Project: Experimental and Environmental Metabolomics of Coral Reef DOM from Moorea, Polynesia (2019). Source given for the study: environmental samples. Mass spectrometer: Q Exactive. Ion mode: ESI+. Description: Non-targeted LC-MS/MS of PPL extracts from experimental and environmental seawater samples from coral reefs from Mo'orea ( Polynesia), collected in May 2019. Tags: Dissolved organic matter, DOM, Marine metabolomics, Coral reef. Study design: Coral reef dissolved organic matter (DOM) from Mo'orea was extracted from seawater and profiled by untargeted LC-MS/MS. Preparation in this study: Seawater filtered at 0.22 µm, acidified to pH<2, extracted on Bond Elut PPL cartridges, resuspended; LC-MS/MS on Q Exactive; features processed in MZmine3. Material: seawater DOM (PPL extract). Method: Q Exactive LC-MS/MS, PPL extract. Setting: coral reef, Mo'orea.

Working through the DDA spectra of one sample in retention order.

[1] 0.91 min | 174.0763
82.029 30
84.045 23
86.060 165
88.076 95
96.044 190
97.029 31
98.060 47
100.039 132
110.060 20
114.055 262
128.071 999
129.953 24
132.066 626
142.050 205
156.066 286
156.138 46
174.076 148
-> Ion C7H12NO4+, likely [M+H]+ of C7H11NO4; structure open. Likely class: Carboxylic acids and derivatives. Confidence 0.99.

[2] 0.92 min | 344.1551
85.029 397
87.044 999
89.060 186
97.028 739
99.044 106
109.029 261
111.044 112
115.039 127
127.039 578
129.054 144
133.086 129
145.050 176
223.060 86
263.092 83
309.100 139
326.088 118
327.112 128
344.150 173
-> Ion C12H26NO10+, likely [M+NH4]+ of C12H22O10; structure open. Likely class: Organooxygen compounds. Confidence 0.95.

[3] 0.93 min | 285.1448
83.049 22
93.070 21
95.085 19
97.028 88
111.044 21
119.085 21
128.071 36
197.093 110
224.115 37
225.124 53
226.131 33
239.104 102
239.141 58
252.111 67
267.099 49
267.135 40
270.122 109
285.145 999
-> Ion C13H21N2O5+, likely [M+H]+ of C13H20N2O5; structure open. Confidence 0.95.
Ranked candidates for C13H20N2O5 [M+H]+: Palythene, CC=CNC1=C(OC)C(=NCC(=O)O)CC(O)(CO)C1 (30%); something else (70%)

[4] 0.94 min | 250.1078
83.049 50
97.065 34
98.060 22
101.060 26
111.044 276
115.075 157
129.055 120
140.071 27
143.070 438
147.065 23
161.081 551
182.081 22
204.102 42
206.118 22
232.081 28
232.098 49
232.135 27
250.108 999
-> The ion is C13H16NO4+. Confidence 0.96.

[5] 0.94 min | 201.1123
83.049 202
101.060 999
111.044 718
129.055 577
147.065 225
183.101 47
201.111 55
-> The ion is C10H17O4+. Possibly formed in the source. Confidence 1.00.

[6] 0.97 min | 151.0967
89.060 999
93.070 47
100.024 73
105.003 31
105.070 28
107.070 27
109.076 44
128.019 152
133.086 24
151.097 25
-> The ion is C6H15O4+. Likely class: Organooxygen compounds. Possibly formed in the source. Confidence 1.00.

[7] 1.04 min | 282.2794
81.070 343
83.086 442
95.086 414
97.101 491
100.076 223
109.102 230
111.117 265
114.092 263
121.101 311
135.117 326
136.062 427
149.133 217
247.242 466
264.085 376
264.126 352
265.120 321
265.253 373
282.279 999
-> The ion is C18H36NO+. Confidence 1.00.

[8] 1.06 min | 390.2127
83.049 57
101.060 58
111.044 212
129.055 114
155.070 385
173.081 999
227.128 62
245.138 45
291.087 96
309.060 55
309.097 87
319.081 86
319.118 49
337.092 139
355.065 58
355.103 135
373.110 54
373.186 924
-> Ion C18H32NO8+, likely [M+NH4]+ of C18H28O8; structure open. Confidence 0.99.

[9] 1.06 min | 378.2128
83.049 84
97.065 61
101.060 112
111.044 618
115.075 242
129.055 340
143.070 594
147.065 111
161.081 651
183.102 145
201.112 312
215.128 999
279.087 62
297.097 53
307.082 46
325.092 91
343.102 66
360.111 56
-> Ion C17H32NO8+, likely [M+NH4]+ of C17H28O8; structure open. Likely class: Carboxylic acids and derivatives. Confidence 0.98.
Ranked candidates for C17H28O8 [M+NH4]+: COC(=O)CCCCC(=O)OCCCCOC(=O)CCCCC(=O)O (in silico) (7%); O=C(O)CCCCCC(=O)OCCCCOC(=O)CCCCC(=O)O (in silico) (4%); something else (89%)

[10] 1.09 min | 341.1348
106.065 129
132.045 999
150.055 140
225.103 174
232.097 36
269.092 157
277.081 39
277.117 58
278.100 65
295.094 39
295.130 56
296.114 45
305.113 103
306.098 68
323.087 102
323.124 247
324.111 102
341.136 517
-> The ion is C15H21N2O7+. Confidence 0.97.

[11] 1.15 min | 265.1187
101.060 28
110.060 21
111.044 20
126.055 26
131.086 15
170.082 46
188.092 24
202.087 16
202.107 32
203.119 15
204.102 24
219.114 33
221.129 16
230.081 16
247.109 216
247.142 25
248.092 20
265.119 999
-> The ion is C13H17N2O4+. Confidence 0.99.

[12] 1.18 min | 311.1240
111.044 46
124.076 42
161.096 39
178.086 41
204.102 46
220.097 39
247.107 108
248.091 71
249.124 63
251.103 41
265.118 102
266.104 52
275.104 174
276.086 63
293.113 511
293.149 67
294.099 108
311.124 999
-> The ion is C14H19N2O6+. Confidence 1.00.

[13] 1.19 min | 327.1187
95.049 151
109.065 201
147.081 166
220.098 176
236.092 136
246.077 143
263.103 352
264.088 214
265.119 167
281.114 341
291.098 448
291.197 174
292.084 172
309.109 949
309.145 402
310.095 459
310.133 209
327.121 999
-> The ion is C14H19N2O7+. Confidence 0.95.

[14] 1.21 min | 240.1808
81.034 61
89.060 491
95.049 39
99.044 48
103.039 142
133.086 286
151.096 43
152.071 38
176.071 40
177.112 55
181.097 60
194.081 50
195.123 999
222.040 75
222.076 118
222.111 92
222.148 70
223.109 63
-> Ion C10H26NO5+, likely [M+NH4]+ of C10H22O5; structure open. Likely class: Organooxygen compounds. Confidence 0.90.
Ranked candidates for C10H22O5 [M+NH4]+: 3,6,9,12-Tetraoxatetradecan-1-ol, CCOCCOCCOCCOCCO (43%); something else (57%)

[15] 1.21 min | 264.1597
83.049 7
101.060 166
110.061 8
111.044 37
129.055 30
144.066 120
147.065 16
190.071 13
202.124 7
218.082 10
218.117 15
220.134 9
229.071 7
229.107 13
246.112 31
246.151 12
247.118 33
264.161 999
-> The ion is C15H22NO3+. Confidence 0.91.

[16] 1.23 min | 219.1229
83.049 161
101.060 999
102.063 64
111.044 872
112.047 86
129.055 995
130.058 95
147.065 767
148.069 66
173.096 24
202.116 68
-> Ion C10H19O5+, likely [M+H]+ of C10H18O5; structure open. Confidence 1.00.
Ranked candidates for C10H18O5 [M+H]+: 6-(2-hydroxybutoxy)-6-oxohexanoic acid, CCC(O)COC(=O)CCCCC(=O)O (7%); 6-(3-hydroxybutoxy)-6-oxohexanoic acid, CC(O)CCOC(=O)CCCCC(=O)O (6%); AA-BD linear, O=C(O)CCCCC(=O)OCCCCO (5%); something else (82%)

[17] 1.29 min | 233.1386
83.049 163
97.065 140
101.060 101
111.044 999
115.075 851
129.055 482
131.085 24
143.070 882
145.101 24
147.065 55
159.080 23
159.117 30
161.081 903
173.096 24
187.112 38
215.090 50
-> Ion C11H21O5+, likely [M+H]+ of C11H20O5; structure open. Confidence 0.99.
Ranked candidates for C11H20O5 [M+H]+: 6-O-(4-hydroxybutyl) 1-O-methyl hexanedioate, COC(=O)CCCCC(=O)OCCCCO (15%); 7-(4-hydroxybutoxy)-7-oxoheptanoic acid, O=C(O)CCCCCC(=O)OCCCCO (15%); neopentyl glycol adipate, CC(C)(CO)COC(=O)CCCCC(=O)O (3%); something else (67%)

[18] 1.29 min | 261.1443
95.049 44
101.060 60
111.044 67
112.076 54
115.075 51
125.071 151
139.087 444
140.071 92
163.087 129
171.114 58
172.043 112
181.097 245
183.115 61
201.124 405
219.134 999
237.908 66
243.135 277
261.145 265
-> The ion is C11H21N2O5+. Confidence 0.98.

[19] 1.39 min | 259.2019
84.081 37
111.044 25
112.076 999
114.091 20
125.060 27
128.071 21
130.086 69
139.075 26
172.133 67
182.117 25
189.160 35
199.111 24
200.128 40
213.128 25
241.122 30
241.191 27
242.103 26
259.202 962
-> The ion is C13H27N2O3+. Confidence 0.98.

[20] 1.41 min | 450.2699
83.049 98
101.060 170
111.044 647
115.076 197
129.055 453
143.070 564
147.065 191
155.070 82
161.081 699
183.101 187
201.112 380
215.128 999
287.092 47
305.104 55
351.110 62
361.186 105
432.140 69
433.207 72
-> Ion C21H40NO9+, likely [M+NH4]+ of C21H36O9; structure open. Confidence 0.98.
